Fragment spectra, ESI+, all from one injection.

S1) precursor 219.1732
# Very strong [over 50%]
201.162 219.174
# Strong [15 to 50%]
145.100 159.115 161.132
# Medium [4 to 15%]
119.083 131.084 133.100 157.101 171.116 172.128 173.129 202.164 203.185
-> Ion formula C15H23O+; adduct and structure open. RT 115 s.
Assigned peaks: m/z 131.084 C10H11+ (C5H12O lost); m/z 133.100 C10H13+ (C5H10O lost); m/z 145.100 C11H13+ (C4H10O lost); m/z 157.101 C12H13+ (C3H10O lost); m/z 159.115 C12H15+ (C3H8O lost); m/z 161.132 C12H17+ (C3H6O lost); m/z 171.116 C13H15+ (C2H8O lost); m/z 201.162 C15H21+ (H2O lost); m/z 219.174 precursor

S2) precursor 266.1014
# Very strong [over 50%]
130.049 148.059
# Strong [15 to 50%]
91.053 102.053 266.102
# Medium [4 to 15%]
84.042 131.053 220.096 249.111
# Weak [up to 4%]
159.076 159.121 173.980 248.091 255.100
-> Level 3: C13H15NO5 | [M+H]+ | N-Phenylacetylglutamic acid or isomer | O=C(O)CCC(NC(=O)Cc1ccccc1)C(=O)O. Compound class: Organic acids and derivatives / Carboxylic acids and derivatives. RT 115 s.
Assigned peaks: m/z 91.053 C7H7+ (C6H9NO5 lost); m/z 102.053 C4H8NO2+ (C9H8O3 lost); m/z 130.049 C5H8NO3+ (C8H8O2 lost); m/z 148.059 C5H10NO4+ (C8H6O lost); m/z 220.096 C12H14NO3+ (CH2O2 lost); m/z 266.102 precursor

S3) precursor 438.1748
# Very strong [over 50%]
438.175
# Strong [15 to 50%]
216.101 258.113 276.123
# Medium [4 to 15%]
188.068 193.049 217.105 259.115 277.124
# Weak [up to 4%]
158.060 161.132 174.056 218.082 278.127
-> C21H28NO9+; most likely C21H27NO9 as [M+H]+. No structure assigned. RT 115 s.
Assigned peaks: m/z 161.132 C12H17+; m/z 188.068 C11H10NO2+; m/z 193.049 C10H9O4+; m/z 216.101 C13H14NO2+; m/z 276.123 C15H18NO4+ (C6H10O5 lost); m/z 438.175 precursor

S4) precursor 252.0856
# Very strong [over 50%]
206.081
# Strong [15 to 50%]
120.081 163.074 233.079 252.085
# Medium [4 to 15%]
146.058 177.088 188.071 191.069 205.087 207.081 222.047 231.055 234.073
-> C12H14NO5+; most likely C12H13NO5 as [M+H]+. No structure assigned. RT 121 s.
Assigned peaks: m/z 120.081 C8H10N+ (C4H4O5 lost); m/z 146.058 C9H8NO+ (C3H6O4 lost); m/z 163.074 C10H11O2+ (C2H3NO3 lost); m/z 177.088 C11H13O2+ (CHNO3 lost); m/z 188.071 C11H10NO2+ (CH2O2 + H2O lost); m/z 191.069 C11H11O3+ (CH3NO2 lost); m/z 206.081 C11H12NO3+ (CH2O2 lost); m/z 234.073 C12H12NO4+ (H2O lost); m/z 252.085 precursor

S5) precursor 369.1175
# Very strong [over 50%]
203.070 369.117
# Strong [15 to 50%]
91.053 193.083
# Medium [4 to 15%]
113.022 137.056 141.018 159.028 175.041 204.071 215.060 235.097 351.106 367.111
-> Ion formula C17H21O9+; adduct and structure open. RT 122 s.
Assigned peaks: m/z 91.053 C7H7+; m/z 113.022 C5H5O3+; m/z 141.018 C6H5O4+; m/z 159.028 C6H7O5+; m/z 193.083 C11H13O3+ (C6H8O6 lost); m/z 203.070 C12H11O3+ (C5H10O6 lost); m/z 351.106 C17H19O8+ (H2O lost)

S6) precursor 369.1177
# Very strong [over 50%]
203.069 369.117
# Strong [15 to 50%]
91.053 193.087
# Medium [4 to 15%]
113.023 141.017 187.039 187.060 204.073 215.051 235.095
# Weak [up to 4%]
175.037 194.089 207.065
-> Ion formula C17H21O9+; adduct and structure open. RT 122 s.
Assigned peaks: m/z 91.053 C7H7+; m/z 113.023 C5H5O3+; m/z 141.017 C6H5O4+; m/z 187.060 C8H11O5+ (C9H10O4 lost); m/z 203.069 C12H11O3+ (C5H10O6 lost); m/z 235.095 C13H15O4+ (C4H6O5 lost); m/z 369.117 precursor

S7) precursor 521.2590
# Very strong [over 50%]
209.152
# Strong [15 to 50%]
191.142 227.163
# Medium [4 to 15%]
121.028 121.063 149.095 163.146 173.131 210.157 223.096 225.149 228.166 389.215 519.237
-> C24H41O12+; most likely C24H40O12 as [M+H]+. No structure assigned. Likely class: Fatty Acyls. RT 123 s.
Assigned peaks: m/z 121.028 C7H5O2+; m/z 121.063 C8H9O+; m/z 149.095 C10H13O+; m/z 163.146 C12H19+; m/z 173.131 C13H17+; m/z 191.142 C13H19O+; m/z 209.152 C13H21O2+; m/z 223.096 C12H15O4+; m/z 227.163 C13H23O3+; m/z 389.215 C19H33O8+ (C5H8O4 lost)

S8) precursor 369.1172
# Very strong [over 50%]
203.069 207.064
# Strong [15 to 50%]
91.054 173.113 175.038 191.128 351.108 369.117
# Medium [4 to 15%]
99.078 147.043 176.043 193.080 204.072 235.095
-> Ion formula C17H21O9+; adduct and structure open. RT 124 s.
Assigned peaks: m/z 91.054 C7H7+; m/z 99.078 C6H11O+; m/z 147.043 C9H7O2+; m/z 175.038 C10H7O3+ (C7H14O6 lost); m/z 203.069 C12H11O3+ (C5H10O6 lost); m/z 207.064 C11H11O4+ (C6H10O5 lost); m/z 235.095 C13H15O4+ (C4H6O5 lost); m/z 369.117 precursor

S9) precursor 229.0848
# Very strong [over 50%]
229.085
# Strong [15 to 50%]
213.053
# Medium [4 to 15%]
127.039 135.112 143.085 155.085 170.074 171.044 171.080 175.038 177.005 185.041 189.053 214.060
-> Formula only (level 4): ion C14H13O3+; adduct uncertain. RT 126 s.
Assigned peaks: m/z 127.039 C6H7O3+ (C8H6 lost); m/z 143.085 C11H11+ (C3H2O3 lost); m/z 155.085 C12H11+ (C2H2O3 lost); m/z 171.044 C11H7O2+ (C3H6O lost); m/z 171.080 C12H11O+ (C2H2O2 lost); m/z 175.038 C10H7O3+ (C4H6 lost); m/z 189.053 C11H9O3+ (C3H4 lost); m/z 213.053 C13H9O3+ (CH4 lost); m/z 229.085 precursor

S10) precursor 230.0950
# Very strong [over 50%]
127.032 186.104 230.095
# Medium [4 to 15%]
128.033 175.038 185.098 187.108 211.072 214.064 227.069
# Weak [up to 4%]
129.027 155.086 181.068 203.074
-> Ion formula C9H16N3O2S+; adduct and structure open. Likely class: Carboxylic acids and derivatives. RT 128 s.
Assigned peaks: m/z 127.032 C5H7N2S+ (C4H9NO2 lost); m/z 186.104 C8H16N3S+ (CO2 lost); m/z 214.064 C8H12N3O2S+ (CH4 lost); m/z 230.095 precursor

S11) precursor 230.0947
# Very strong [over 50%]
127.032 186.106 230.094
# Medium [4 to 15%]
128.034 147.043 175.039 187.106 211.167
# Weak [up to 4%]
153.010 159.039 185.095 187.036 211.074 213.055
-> Ion formula C9H16N3O2S+; adduct and structure open. Likely class: Carboxylic acids and derivatives. RT 129 s.
Assigned peaks: m/z 127.032 C5H7N2S+ (C4H9NO2 lost); m/z 153.010 C6H5N2OS+ (C3H11NO lost); m/z 186.106 C8H16N3S+ (CO2 lost); m/z 230.094 precursor

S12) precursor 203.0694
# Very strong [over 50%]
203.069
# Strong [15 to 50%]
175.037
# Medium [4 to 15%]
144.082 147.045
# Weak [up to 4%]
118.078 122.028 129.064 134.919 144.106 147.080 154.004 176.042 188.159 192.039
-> Ion formula C12H11O3+; adduct and structure open. May be an in-source fragment. RT 129 s.
Assigned peaks: m/z 147.080 C10H11O+ (C2O2 lost); m/z 175.037 C10H7O3+ (C2H4 lost); m/z 203.069 precursor

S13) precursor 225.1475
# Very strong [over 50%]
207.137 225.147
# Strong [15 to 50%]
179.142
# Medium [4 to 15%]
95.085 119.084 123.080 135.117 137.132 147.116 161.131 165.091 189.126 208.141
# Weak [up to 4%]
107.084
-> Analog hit: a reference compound | CC(C(=O)O)=C1CCC2(C)CCC(O)C(C)C2C1=O | [M+H]+ | delta -42.0106 | -C2H2O. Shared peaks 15, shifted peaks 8. Ion C13H21O3+, neutral C13H20O3. The scaffold is a hypothesis. RT 134 s.
Assigned peaks: m/z 95.085 C7H11+ (C6H10O3 lost); m/z 107.084 C8H11+ (C5H10O3 lost); m/z 119.084 C9H11+ (C4H10O3 lost); m/z 123.080 C8H11O+ (C5H10O2 lost); m/z 135.117 C10H15+ (C3H6O3 lost); m/z 147.116 C11H15+ (C2H6O3 lost); m/z 161.131 C12H17+ (CH2O2 + H2O lost); m/z 179.142 C12H19O+ (CH2O2 lost); m/z 189.126 C13H17O+ (2 H2O lost); m/z 207.137 C13H19O2+ (H2O lost); m/z 225.147 precursor

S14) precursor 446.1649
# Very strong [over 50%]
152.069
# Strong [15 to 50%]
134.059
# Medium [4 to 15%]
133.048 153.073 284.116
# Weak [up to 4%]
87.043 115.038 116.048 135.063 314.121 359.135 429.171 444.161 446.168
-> C19H28NO11+; most likely C19H27NO11 as [M+H]+. No structure assigned. RT 135 s.
Possible structures for C19H27NO11 [M+H]+ (probability): Lucuminamide, NC(=O)C(OC1OC(COC2OCC(O)C(O)C2O)C(O)C(O)C1O)c1ccccc1: 0.07; CNc1ccccc1C(=O)OC1OC(COC2OCC(O)C(O)C2O)C(O)C(O)C1O (in silico): 0.05; CNc1ccccc1C(=O)OC1OC(COC2OCC(O)(CO)C2O)C(O)C(O)C1O (in silico): 0.03; something else: 0.85
Assigned peaks: m/z 133.048 C5H9O4+; m/z 134.059 C8H8NO+; m/z 152.069 C8H10NO2+

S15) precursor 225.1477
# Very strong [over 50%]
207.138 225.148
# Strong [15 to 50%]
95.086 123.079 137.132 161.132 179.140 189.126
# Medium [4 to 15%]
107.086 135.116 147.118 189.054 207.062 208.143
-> C13H21O3+; most likely C13H20O3 as [M+H]+. No structure assigned. RT 136 s.
Assigned peaks: m/z 95.086 C7H11+ (C6H10O3 lost); m/z 107.086 C8H11+ (C5H10O3 lost); m/z 123.079 C8H11O+ (C5H10O2 lost); m/z 135.116 C10H15+ (C3H6O3 lost); m/z 137.132 C10H17+ (C3H4O3 lost); m/z 161.132 C12H17+ (CH2O2 + H2O lost); m/z 189.126 C13H17O+ (2 H2O lost); m/z 207.138 C13H19O2+ (H2O lost); m/z 225.148 precursor

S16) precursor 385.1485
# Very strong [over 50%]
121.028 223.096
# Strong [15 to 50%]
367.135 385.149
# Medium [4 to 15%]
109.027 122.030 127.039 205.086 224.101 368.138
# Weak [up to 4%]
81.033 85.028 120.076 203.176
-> Ion formula C18H25O9+; adduct and structure open. RT 150 s.
Assigned peaks: m/z 109.027 C6H5O2+; m/z 121.028 C7H5O2+; m/z 127.039 C6H7O3+; m/z 205.086 C12H13O3+ (C6H12O6 lost); m/z 223.096 C12H15O4+ (C6H10O5 lost); m/z 367.135 C18H23O8+ (H2O lost); m/z 385.149 precursor

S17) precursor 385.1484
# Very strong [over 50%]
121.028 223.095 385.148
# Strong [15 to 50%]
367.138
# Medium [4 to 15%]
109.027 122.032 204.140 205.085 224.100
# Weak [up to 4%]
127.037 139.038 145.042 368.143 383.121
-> Ion formula C18H25O9+; adduct and structure open. RT 151 s.
Assigned peaks: m/z 109.027 C6H5O2+; m/z 121.028 C7H5O2+; m/z 205.085 C12H13O3+ (C6H12O6 lost); m/z 223.095 C12H15O4+ (C6H10O5 lost); m/z 367.138 C18H23O8+ (H2O lost); m/z 385.148 precursor

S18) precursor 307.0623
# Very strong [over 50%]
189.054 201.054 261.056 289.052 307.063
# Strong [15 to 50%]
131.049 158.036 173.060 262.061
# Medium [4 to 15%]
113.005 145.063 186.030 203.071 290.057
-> C15H15O5S+; most likely C15H14O5S as [M+H]+. No structure assigned. RT 157 s.
Assigned peaks: m/z 113.005 C5H5OS+ (C10H10O4 lost); m/z 131.049 C9H7O+ (C6H8O4S lost); m/z 145.063 C10H9O+ (C5H6O4S lost); m/z 189.054 C11H9O3+ (C4H6O2S lost); m/z 201.054 C12H9O3+ (C3H6O2S lost); m/z 261.056 C14H13O3S+ (CH2O2 lost); m/z 289.052 C15H13O4S+ (H2O lost); m/z 307.063 precursor

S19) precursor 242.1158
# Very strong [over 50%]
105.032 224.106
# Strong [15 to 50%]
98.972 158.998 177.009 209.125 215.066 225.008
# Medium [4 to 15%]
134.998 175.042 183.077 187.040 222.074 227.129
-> C15H16NO2+; most likely C15H15NO2 as [M+H]+. No structure assigned. Likely class: Benzene and substituted derivatives. RT 162 s.
Assigned peaks: m/z 105.032 C7H5O+ (C8H11NO lost); m/z 224.106 C15H14NO+ (H2O lost)

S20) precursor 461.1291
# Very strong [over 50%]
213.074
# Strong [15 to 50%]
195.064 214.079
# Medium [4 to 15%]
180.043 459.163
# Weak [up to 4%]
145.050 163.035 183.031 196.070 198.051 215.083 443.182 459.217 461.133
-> C19H25O13+; most likely C19H24O13 as [M+H]+. No structure assigned. Likely class: Organooxygen compounds. RT 165 s.
Assigned peaks: m/z 195.064 C10H11O4+; m/z 213.074 C10H13O5+

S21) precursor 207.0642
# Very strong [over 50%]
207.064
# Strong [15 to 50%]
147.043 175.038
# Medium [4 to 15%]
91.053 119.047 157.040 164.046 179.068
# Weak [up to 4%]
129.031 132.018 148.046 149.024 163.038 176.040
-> Ion formula C11H11O4+; adduct and structure open. Likely class: Cinnamic acids and derivatives. May be an in-source fragment. RT 166 s.
Assigned peaks: m/z 91.053 C7H7+ (C4H4O4 lost); m/z 147.043 C9H7O2+ (C2H4O2 lost); m/z 163.038 C9H7O3+ (C2H4O lost); m/z 175.038 C10H7O3+ (CH4O lost); m/z 179.068 C10H11O3+ (CO lost); m/z 207.064 precursor

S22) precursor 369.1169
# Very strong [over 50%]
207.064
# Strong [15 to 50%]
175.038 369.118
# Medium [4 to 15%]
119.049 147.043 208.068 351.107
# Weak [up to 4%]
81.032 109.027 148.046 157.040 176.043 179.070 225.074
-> Ion formula C17H21O9+; adduct and structure open. Likely class: Cinnamic acids and derivatives. RT 167 s.
Assigned peaks: m/z 119.049 C8H7O+; m/z 147.043 C9H7O2+; m/z 175.038 C10H7O3+ (C7H14O6 lost); m/z 207.064 C11H11O4+ (C6H10O5 lost); m/z 351.107 C17H19O8+ (H2O lost); m/z 369.118 precursor

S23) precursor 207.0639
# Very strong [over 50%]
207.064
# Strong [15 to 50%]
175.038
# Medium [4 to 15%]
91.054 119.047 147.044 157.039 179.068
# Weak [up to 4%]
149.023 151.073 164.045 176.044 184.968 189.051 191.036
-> Ion formula C11H11O4+; adduct and structure open. Likely class: Cinnamic acids and derivatives. May be an in-source fragment. RT 169 s.
Assigned peaks: m/z 91.054 C7H7+ (C4H4O4 lost); m/z 119.047 C8H7O+ (C3H4O3 lost); m/z 147.044 C9H7O2+ (C2H4O2 lost); m/z 149.023 C8H5O3+ (C3H6O lost); m/z 175.038 C10H7O3+ (CH4O lost); m/z 179.068 C10H11O3+ (CO lost); m/z 207.064 precursor

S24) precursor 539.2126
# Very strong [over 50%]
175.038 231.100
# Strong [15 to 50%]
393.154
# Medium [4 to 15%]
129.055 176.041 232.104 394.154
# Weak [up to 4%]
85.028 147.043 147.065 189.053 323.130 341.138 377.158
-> C26H35O12+; most likely C26H34O12 as [M+H]+. No structure assigned. Likely class: Coumarins and derivatives. RT 170 s.
Possible structures for C26H34O12 [M+H]+ (probability): CC(C)=CCc1c(OC2OC(COC3OC(C)C(O)C(O)C3O)C(O)C(O)C2O)ccc2ccc(=O)oc12 (in silico): 0.18; something else: 0.82
Assigned peaks: m/z 129.055 C6H9O3+; m/z 175.038 C10H7O3+; m/z 231.100 C14H15O3+; m/z 393.154 C20H25O8+ (C6H10O4 lost)

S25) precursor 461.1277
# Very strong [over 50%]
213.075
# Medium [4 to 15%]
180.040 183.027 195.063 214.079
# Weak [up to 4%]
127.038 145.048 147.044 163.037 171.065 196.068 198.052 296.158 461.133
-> Ion formula C19H25O13+; adduct and structure open. Likely class: Organooxygen compounds. RT 174 s.
Assigned peaks: m/z 183.027 C8H7O5+; m/z 195.063 C10H11O4+; m/z 213.075 C10H13O5+

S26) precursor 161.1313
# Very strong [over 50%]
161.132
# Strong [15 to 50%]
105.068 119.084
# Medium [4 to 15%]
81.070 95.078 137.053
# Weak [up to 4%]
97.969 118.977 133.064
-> Ion formula C12H17+; adduct and structure open. RT 177 s.
Assigned peaks: m/z 81.070 C6H9+ (C6H8 lost); m/z 105.068 C8H9+ (C4H8 lost); m/z 119.084 C9H11+ (C3H6 lost); m/z 161.132 precursor

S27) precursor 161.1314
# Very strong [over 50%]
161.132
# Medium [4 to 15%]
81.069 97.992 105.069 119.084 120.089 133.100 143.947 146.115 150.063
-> Ion formula C12H17+; adduct and structure open. RT 181 s.
Assigned peaks: m/z 81.069 C6H9+ (C6H8 lost); m/z 105.069 C8H9+ (C4H8 lost); m/z 119.084 C9H11+ (C3H6 lost); m/z 133.100 C10H13+ (C2H4 lost); m/z 161.132 precursor

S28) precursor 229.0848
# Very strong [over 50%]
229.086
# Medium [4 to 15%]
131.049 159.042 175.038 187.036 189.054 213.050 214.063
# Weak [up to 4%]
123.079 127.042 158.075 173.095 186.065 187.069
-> Formula only (level 4): ion C14H13O3+; adduct uncertain. RT 189 s.
Assigned peaks: m/z 131.049 C9H7O+ (C5H6O2 lost); m/z 159.042 C10H7O2+ (C4H6O lost); m/z 173.095 C12H13O+ (C2O2 lost); m/z 175.038 C10H7O3+ (C4H6 lost); m/z 187.036 C11H7O3+ (C3H6 lost); m/z 189.054 C11H9O3+ (C3H4 lost); m/z 229.086 precursor

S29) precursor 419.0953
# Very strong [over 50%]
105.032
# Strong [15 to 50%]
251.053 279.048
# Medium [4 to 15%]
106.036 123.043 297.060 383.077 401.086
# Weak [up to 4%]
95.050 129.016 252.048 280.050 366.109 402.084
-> Ion formula C20H19O10+; adduct and structure open. Likely class: Organooxygen compounds. RT 194 s.
Assigned peaks: m/z 105.032 C7H5O+; m/z 123.043 C7H7O2+; m/z 251.053 C12H11O6+ (C8H8O4 lost); m/z 279.048 C13H11O7+ (C7H8O3 lost); m/z 297.060 C13H13O8+ (C7H6O2 lost); m/z 401.086 C20H17O9+ (H2O lost)

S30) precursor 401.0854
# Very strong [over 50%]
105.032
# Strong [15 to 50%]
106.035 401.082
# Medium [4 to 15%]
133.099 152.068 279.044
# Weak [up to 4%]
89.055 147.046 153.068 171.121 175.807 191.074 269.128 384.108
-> Ion formula C20H17O9+; adduct and structure open. This ion alone may not settle the call. RT 194 s.
Assigned peaks: m/z 105.032 C7H5O+; m/z 401.082 precursor

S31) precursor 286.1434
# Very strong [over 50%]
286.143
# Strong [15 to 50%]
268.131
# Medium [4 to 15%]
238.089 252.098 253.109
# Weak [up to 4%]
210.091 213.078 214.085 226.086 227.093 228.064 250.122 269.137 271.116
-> C17H20NO3+; most likely C17H19NO3 as [M+H]+. No structure assigned. RT 196 s.
Assigned peaks: m/z 210.091 C14H12NO+ (C3H8O2 lost); m/z 214.085 C13H12NO2+ (C4H8O lost); m/z 226.086 C14H12NO2+ (C3H8O lost); m/z 228.064 C13H10NO3+ (C4H10 lost); m/z 250.122 C17H16NO+ (2 H2O lost); m/z 268.131 C17H18NO2+ (H2O lost); m/z 286.143 precursor

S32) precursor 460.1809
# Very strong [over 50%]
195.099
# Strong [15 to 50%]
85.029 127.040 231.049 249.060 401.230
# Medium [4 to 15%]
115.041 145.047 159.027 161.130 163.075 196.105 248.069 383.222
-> Ion formula C20H30NO11+; adduct and structure open. RT 197 s.
Assigned peaks: m/z 85.029 C4H5O2+; m/z 159.027 C6H7O5+; m/z 161.130 C12H17+; m/z 163.075 C10H11O2+; m/z 195.099 C11H15O3+; m/z 231.049 C9H11O7+; m/z 248.069 C16H10NO2+; m/z 249.060 C9H13O8+

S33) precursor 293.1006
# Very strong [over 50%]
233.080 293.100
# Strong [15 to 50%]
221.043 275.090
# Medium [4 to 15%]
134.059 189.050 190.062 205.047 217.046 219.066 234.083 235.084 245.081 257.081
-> C15H17O6+; most likely C15H16O6 as [M+H]+. No structure assigned. Likely class: Coumarins and derivatives. RT 198 s.
Possible structures for C15H16O6 [M+H]+ (probability): Grandmarin, COc1cc2c(c3oc(=O)ccc13)C(O)C(O)C(C)(C)O2: 0.32; something else: 0.68
Assigned peaks: m/z 205.047 C11H9O4+ (C4H8O2 lost); m/z 221.043 C11H9O5+ (C4H8O lost); m/z 233.080 C13H13O4+ (C2H4O2 lost); m/z 245.081 C14H13O4+ (CH4O2 lost); m/z 257.081 C15H13O4+ (2 H2O lost); m/z 275.090 C15H15O5+ (H2O lost); m/z 293.100 precursor

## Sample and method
Species: Citrus sinensis
MS platform: maXis 4G
Preparation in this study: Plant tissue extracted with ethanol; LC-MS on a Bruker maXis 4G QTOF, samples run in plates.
Run details: genotype: rootstock: Swingle; material: Leaf; strain: Valencia; hlb disease rating: 5
Dataset: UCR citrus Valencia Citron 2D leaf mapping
